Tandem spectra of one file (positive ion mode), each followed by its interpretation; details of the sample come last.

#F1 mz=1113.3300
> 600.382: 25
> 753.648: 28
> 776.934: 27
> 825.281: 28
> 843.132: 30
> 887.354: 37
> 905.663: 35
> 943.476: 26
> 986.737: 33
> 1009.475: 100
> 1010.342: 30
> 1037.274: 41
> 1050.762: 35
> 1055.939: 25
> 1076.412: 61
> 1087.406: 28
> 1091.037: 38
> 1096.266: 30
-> Unassigned. RT 1211 s.

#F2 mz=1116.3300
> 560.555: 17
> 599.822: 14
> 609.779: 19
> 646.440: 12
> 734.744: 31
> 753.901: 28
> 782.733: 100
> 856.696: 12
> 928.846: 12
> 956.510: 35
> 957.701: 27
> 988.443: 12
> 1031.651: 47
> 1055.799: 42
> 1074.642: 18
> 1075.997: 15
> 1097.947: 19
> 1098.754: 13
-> Not annotated. RT 1213 s.

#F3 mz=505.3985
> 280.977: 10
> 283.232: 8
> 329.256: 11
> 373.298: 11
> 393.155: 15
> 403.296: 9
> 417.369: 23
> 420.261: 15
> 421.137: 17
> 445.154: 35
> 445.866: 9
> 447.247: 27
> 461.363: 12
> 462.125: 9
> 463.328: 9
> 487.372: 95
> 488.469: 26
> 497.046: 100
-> No confident match or formula. RT 1218 s.

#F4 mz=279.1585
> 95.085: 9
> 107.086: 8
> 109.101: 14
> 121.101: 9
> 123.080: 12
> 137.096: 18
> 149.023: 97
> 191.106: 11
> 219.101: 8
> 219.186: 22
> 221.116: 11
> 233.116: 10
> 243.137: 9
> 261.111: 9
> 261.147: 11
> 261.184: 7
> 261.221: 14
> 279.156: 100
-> Ion C16H23O4+, likely [M+H]+ of C16H22O4; structure open. Estimated probability 0.93. RT 1221 s.
Chance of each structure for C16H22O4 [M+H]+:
30% Dibutyl phthalate, CCCCOC(=O)c1ccccc1C(=O)OCCCC
7% Diisobutyl phthalate, CC(C)COC(=O)c1ccccc1C(=O)OCC(C)C
6% MEHP, CCCCC(CC)COC(=O)c1ccccc1C(=O)O
5% Octyl hydrogen phthalate, CCCCCCCCOC(=O)c1ccccc1C(=O)O
52% none of these
Peak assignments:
95.085 C7H11+
107.086 C8H11+
109.101 C8H13+
121.101 C9H13+
123.080 C8H11O+
137.096 C9H13O+
149.023 C8H5O3+
191.106 C12H15O2+ (C4H8O2 lost)
219.101 C13H15O3+ (C3H8O lost)
221.116 C13H17O3+ (C3H6O lost)
233.116 C14H17O3+ (C2H6O lost)
243.137 C16H19O2+ (2 H2O lost)
261.147 C16H21O3+ (H2O lost)
279.156 C16H23O4+ precursor

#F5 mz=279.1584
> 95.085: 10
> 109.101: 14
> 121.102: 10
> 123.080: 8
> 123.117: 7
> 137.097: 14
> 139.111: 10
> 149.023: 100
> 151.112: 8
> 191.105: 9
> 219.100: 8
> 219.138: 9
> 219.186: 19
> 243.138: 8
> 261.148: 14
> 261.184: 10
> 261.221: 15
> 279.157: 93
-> Ion C16H23O4+, likely [M+H]+ of C16H22O4; structure open. Class: Benzene and substituted derivatives. Estimated probability 0.91. RT 1232 s.
Chance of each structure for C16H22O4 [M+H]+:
30% Dibutyl phthalate, CCCCOC(=O)c1ccccc1C(=O)OCCCC
7% Diisobutyl phthalate, CC(C)COC(=O)c1ccccc1C(=O)OCC(C)C
7% MEHP, CCCCC(CC)COC(=O)c1ccccc1C(=O)O
4% Octyl hydrogen phthalate, CCCCCCCCOC(=O)c1ccccc1C(=O)O
52% none of these
Peak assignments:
95.085 C7H11+
109.101 C8H13+
121.102 C9H13+
123.080 C8H11O+
123.117 C9H15+
137.097 C9H13O+
139.111 C9H15O+
149.023 C8H5O3+
151.112 C10H15O+
219.100 C13H15O3+ (C3H8O lost)
219.138 C14H19O2+ (C2H4O2 lost)
243.138 C16H19O2+ (2 H2O lost)
261.148 C16H21O3+ (H2O lost)
279.157 C16H23O4+ precursor

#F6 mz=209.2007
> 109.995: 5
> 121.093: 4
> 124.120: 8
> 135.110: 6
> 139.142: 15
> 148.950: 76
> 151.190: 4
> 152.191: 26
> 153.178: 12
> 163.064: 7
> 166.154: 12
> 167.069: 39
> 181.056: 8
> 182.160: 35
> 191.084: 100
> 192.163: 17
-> Not annotated. RT 1373 s.

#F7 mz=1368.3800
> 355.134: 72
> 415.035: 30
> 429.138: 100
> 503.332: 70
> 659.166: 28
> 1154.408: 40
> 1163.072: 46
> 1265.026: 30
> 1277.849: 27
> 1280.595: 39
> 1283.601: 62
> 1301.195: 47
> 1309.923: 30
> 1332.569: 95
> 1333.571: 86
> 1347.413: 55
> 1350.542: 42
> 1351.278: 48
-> Not annotated. RT 1397 s.

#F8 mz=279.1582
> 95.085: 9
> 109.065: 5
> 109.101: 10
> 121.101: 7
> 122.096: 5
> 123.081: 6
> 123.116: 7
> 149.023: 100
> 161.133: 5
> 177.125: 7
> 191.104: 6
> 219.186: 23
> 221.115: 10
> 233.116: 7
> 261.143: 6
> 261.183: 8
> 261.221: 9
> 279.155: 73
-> Ion C16H23O4+, likely [M+H]+ of C16H22O4; structure open. Class: Benzene and substituted derivatives. Estimated probability 0.95. RT 1470 s.
Peak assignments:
95.085 C7H11+
109.065 C7H9O+
109.101 C8H13+
121.101 C9H13+
123.081 C8H11O+
123.116 C9H15+
149.023 C8H5O3+
161.133 C12H17+
233.116 C14H17O3+ (C2H6O lost)

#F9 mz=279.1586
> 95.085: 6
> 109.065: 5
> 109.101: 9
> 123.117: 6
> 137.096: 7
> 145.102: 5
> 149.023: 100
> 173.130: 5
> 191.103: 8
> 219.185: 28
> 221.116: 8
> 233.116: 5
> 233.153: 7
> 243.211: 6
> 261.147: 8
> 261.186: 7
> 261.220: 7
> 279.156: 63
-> Ion C16H23O4+, likely [M+H]+ of C16H22O4; structure open. Class: Benzene and substituted derivatives. Estimated probability 0.90. RT 1488 s.
Peak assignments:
95.085 C7H11+
109.065 C7H9O+
109.101 C8H13+
123.117 C9H15+
137.096 C9H13O+
145.102 C11H13+
149.023 C8H5O3+
221.116 C13H17O3+ (C3H6O lost)
233.116 C14H17O3+ (C2H6O lost)
233.153 C15H21O2+ (CH2O2 lost)
261.147 C16H21O3+ (H2O lost)
279.156 C16H23O4+ precursor

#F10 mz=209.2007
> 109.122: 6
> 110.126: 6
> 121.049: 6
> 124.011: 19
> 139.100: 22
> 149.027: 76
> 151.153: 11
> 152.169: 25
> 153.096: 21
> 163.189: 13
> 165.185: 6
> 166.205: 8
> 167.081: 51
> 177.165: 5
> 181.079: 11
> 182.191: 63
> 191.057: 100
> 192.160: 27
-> No confident match or formula. RT 1497 s.

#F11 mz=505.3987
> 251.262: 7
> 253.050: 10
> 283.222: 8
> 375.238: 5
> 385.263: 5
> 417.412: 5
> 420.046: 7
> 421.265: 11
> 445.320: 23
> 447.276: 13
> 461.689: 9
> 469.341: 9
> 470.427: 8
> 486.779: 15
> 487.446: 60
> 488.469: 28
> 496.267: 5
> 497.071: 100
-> No confident match or formula. RT 1538 s.

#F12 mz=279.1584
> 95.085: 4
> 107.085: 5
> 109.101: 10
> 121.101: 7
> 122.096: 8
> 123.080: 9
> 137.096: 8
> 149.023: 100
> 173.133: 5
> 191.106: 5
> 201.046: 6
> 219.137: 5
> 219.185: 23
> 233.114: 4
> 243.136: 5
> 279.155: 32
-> Ion C16H23O4+, likely [M+H]+ of C16H22O4; structure open. Estimated probability 1.00. RT 1543 s.
Chance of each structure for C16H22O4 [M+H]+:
30% Dibutyl phthalate, CCCCOC(=O)c1ccccc1C(=O)OCCCC
5% Octyl hydrogen phthalate, CCCCCCCCOC(=O)c1ccccc1C(=O)O
3% CC(=O)OCc1c(C)c(C)c(C)c(C)c1COC(C)=O
62% none of these
Peak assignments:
95.085 C7H11+
107.085 C8H11+
109.101 C8H13+
121.101 C9H13+
123.080 C8H11O+
137.096 C9H13O+
149.023 C8H5O3+
173.133 C13H17+
191.106 C12H15O2+ (C4H8O2 lost)
219.137 C14H19O2+ (C2H4O2 lost)

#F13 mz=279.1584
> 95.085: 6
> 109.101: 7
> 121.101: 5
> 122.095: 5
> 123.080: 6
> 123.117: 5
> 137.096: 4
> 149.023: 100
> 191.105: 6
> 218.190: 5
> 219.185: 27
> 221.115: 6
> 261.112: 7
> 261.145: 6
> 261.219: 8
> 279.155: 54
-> Ion C16H23O4+, likely [M+H]+ of C16H22O4; structure open. Estimated probability 0.97. RT 1552 s.
Chance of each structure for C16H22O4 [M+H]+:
30% Dibutyl phthalate, CCCCOC(=O)c1ccccc1C(=O)OCCCC
7% Diisobutyl phthalate, CC(C)COC(=O)c1ccccc1C(=O)OCC(C)C
7% MEHP, CCCCC(CC)COC(=O)c1ccccc1C(=O)O
4% Octyl hydrogen phthalate, CCCCCCCCOC(=O)c1ccccc1C(=O)O
52% none of these
Peak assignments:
95.085 C7H11+
109.101 C8H13+
121.101 C9H13+
123.080 C8H11O+
123.117 C9H15+
137.096 C9H13O+
149.023 C8H5O3+

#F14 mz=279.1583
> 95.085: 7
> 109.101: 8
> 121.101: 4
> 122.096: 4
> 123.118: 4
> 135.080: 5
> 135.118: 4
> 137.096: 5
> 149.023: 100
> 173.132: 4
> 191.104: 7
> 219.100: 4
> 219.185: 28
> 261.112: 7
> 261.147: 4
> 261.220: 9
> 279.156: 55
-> Ion C16H23O4+, likely [M+H]+ of C16H22O4; structure open. Class: Benzene and substituted derivatives. Estimated probability 0.96. RT 1570 s.
Chance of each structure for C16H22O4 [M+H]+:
30% Dibutyl phthalate, CCCCOC(=O)c1ccccc1C(=O)OCCCC
7% Diisobutyl phthalate, CC(C)COC(=O)c1ccccc1C(=O)OCC(C)C
7% MEHP, CCCCC(CC)COC(=O)c1ccccc1C(=O)O
4% Octyl hydrogen phthalate, CCCCCCCCOC(=O)c1ccccc1C(=O)O
52% none of these
Peak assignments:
95.085 C7H11+
109.101 C8H13+
121.101 C9H13+
123.118 C9H15+
135.080 C9H11O+
135.118 C10H15+
137.096 C9H13O+
149.023 C8H5O3+
173.132 C13H17+
219.100 C13H15O3+ (C3H8O lost)
261.147 C16H21O3+ (H2O lost)
279.156 C16H23O4+ precursor

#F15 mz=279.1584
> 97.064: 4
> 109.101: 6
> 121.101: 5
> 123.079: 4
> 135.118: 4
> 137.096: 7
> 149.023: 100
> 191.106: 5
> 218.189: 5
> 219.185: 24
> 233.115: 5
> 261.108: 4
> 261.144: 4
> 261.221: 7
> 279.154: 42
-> Ion C16H23O4+, likely [M+H]+ of C16H22O4; structure open. Estimated probability 0.94. RT 1606 s.
Peak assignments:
97.064 C6H9O+
109.101 C8H13+
121.101 C9H13+
135.118 C10H15+
137.096 C9H13O+
149.023 C8H5O3+
191.106 C12H15O2+ (C4H8O2 lost)

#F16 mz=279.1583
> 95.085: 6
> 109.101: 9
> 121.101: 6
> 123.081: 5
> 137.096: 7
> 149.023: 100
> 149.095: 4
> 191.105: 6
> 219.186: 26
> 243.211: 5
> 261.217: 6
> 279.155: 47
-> Ion C16H23O4+, likely [M+H]+ of C16H22O4; structure open. Estimated probability 0.95. RT 1616 s.
Chance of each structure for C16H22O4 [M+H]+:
30% Dibutyl phthalate, CCCCOC(=O)c1ccccc1C(=O)OCCCC
7% Diisobutyl phthalate, CC(C)COC(=O)c1ccccc1C(=O)OCC(C)C
7% MEHP, CCCCC(CC)COC(=O)c1ccccc1C(=O)O
4% Octyl hydrogen phthalate, CCCCCCCCOC(=O)c1ccccc1C(=O)O
52% none of these
Peak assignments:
95.085 C7H11+
109.101 C8H13+
121.101 C9H13+
123.081 C8H11O+
137.096 C9H13O+
149.023 C8H5O3+
149.095 C10H13O+
191.105 C12H15O2+ (C4H8O2 lost)

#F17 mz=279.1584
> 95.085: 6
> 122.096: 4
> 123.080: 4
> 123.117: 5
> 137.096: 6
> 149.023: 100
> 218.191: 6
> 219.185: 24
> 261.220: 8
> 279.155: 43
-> Ion C16H23O4+, likely [M+H]+ of C16H22O4; structure open. Estimated probability 0.92. RT 1624 s.
Chance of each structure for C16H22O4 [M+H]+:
11% Dibutyl phthalate, CCCCOC(=O)c1ccccc1C(=O)OCCCC
4% Diisobutyl phthalate, CC(C)COC(=O)c1ccccc1C(=O)OCC(C)C
3% Octyl hydrogen phthalate, CCCCCCCCOC(=O)c1ccccc1C(=O)O
82% none of these
Peak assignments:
95.085 C7H11+
123.080 C8H11O+
123.117 C9H15+
137.096 C9H13O+
149.023 C8H5O3+

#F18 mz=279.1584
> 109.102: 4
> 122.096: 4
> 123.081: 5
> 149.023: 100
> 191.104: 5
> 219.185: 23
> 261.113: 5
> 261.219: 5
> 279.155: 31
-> Ion C16H23O4+, likely [M+H]+ of C16H22O4; structure open. Estimated probability 0.96. RT 1634 s.
Chance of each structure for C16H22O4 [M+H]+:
30% Dibutyl phthalate, CCCCOC(=O)c1ccccc1C(=O)OCCCC
7% Diisobutyl phthalate, CC(C)COC(=O)c1ccccc1C(=O)OCC(C)C
7% MEHP, CCCCC(CC)COC(=O)c1ccccc1C(=O)O
4% Octyl hydrogen phthalate, CCCCCCCCOC(=O)c1ccccc1C(=O)O
52% none of these
Peak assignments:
109.102 C8H13+
123.081 C8H11O+
149.023 C8H5O3+

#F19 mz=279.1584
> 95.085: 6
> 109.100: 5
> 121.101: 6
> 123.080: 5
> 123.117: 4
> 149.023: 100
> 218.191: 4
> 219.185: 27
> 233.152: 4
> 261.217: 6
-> Ion C16H23O4+, likely [M+H]+ of C16H22O4; structure open. Estimated probability 0.97. RT 1651 s.
Chance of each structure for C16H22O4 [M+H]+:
30% Dibutyl phthalate, CCCCOC(=O)c1ccccc1C(=O)OCCCC
7% Diisobutyl phthalate, CC(C)COC(=O)c1ccccc1C(=O)OCC(C)C
7% MEHP, CCCCC(CC)COC(=O)c1ccccc1C(=O)O
4% Octyl hydrogen phthalate, CCCCCCCCOC(=O)c1ccccc1C(=O)O
52% none of these
Peak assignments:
95.085 C7H11+
109.100 C8H13+
121.101 C9H13+
123.080 C8H11O+
123.117 C9H15+
149.023 C8H5O3+

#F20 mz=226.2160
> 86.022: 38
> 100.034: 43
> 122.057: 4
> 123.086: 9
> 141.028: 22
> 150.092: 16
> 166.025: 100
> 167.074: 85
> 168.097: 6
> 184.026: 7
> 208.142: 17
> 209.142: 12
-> No annotation. RT 1667 s.

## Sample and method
Instrument: LTQ Velos ETD
Sample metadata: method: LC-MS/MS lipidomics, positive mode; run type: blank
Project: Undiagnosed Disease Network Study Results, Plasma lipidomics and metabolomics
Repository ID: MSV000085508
